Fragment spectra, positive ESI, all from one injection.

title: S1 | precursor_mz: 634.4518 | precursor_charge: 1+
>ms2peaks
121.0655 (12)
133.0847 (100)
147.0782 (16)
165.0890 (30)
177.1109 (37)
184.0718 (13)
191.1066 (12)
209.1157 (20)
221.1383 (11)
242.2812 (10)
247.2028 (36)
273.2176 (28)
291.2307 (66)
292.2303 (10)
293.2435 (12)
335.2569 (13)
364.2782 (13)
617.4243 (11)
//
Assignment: Nonoxynol-9, CCCCCCCCCc1ccc(OCCOCCOCCOCCOCCOCCOCCOCCOCCO)cc1 or a close isomer (C33H60O10, [M+NH4]+). Observed at 6.7 min.
Ranked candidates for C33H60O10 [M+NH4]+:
  Nonoxynol-9, CCCCCCCCCc1ccc(OCCOCCOCCOCCOCCOCCOCCOCCOCCO)cc1: 0.25
  CCC(C)CCC(CC)c1ccc(OCCOCCOCCOCCOCCOCCOCCOCCOCCO)cc1: 0.07
  CCC(C)CC(C)(CC)c1ccc(OCCOCCOCCOCCOCCOCCOCCOCCOCCO)cc1: 0.06
  CCCCCCC(C)(C)c1ccc(OCCOCCOCCOCCOCCOCCOCCOCCOCCO)cc1: 0.05
  not listed: 0.57
Peak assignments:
  617.4243: C33H61O10+ (loss of NH3)
  335.2569: C21H35O3+
  291.2307: C19H31O2+
  221.1383: C10H21O5+
  209.1157: C12H17O3+
  191.1066: C12H15O2+
  177.1109: C8H17O4+
  133.0847: C6H13O3+
  121.0655: C8H9O+

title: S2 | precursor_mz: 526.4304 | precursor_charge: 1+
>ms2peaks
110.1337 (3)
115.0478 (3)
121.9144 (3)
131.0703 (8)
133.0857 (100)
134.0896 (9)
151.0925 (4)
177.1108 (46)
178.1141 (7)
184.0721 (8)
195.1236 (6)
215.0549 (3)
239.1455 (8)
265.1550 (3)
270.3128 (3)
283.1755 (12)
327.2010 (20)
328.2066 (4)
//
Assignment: C27H60NO8+; most likely C27H56O8 as [M+NH4]+. No structure assigned. Likely class: Organooxygen compounds. Observed at 7.1 min.
Ranked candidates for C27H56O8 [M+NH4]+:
  CCCCCCCCCCCCCOCCOCCOCCOCCOCCOCCOCCO: 0.17
  CCCCCCCCCCCC(C)OCCOCCOCCOCCOCCOCCOCCO (in silico): 0.09
  not listed: 0.74
Peak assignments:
  327.2010: C14H31O8+
  283.1755: C12H27O7+
  195.1236: C8H19O5+
  131.0703: C6H11O3+

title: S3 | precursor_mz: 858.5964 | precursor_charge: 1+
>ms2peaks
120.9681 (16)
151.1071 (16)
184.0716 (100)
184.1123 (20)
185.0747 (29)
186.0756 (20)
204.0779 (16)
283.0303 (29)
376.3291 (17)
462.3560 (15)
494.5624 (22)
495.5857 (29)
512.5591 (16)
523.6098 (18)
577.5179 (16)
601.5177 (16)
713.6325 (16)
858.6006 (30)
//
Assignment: Level 3: PC 42:8 | C50H84NO8P | [M+H]+. Observed at 8.7 min.
Peak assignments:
  858.6006: C50H85NO8P+ (precursor)
  713.6325: C46H83NO4+•
  601.5177: C39H69O4+
  577.5179: C37H69O4+
  494.5624: C34H72N+
  462.3560: C28H48NO4+
  204.0779: C8H15NO3P+
  184.1123: C13H14N+
  120.9681: C2H2O4P+

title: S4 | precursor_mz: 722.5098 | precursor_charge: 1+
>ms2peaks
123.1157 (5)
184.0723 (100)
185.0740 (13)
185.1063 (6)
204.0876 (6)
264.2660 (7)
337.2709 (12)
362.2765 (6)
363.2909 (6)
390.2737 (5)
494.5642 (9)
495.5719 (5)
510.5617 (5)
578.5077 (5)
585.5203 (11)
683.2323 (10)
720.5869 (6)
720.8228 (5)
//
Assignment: The ion is C39H74NNaO7P+. This ion alone may not settle the call. Observed at 9.2 min.
Peak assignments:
  585.5203: C37H70NaO3+
  510.5617: C34H72NO+
  494.5642: C34H72N+
  363.2909: C23H39O3+
  337.2709: C19H38NaO3+
  264.2660: C16H35NNa+
  123.1157: C9H15+

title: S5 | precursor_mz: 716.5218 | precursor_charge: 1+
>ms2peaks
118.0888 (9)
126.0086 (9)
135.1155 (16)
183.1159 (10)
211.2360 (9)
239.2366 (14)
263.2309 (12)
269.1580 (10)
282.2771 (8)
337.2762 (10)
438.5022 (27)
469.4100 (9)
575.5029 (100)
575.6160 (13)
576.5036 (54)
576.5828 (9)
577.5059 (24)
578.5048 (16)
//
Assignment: [M+H]+ of PE 34:2, C39H74NO8P (rule-based lipid annotation). Observed at 10.5 min.
Peak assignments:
  575.5029: C37H67O4+
  438.5022: C30H64N+
  337.2762: C24H35N+•
  282.2771: C18H36NO+
  239.2366: C16H31O+
  183.1159: C14H15+

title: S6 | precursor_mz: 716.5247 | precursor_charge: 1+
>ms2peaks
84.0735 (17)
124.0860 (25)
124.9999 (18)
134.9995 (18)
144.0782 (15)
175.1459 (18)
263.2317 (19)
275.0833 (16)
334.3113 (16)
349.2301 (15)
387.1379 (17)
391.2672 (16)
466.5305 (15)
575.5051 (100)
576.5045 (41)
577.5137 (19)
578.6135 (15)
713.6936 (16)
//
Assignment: Fragments are those of a phosphatidylethanolamine. Mass fits PE 34:2, C39H74NO8P, as [M+H]+. Observed at 12.2 min.
Peak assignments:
  575.5051: C37H67O4+
  334.3113: C22H40NO+
  275.0833: C15H16O3P+

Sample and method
Species named by the depositors: Pseudomonas aeruginosa group
Instrument: maXis
Run details: material: sputum culture in artificial CF medium; setting: pH 8
Title: WinCF pH Experiments
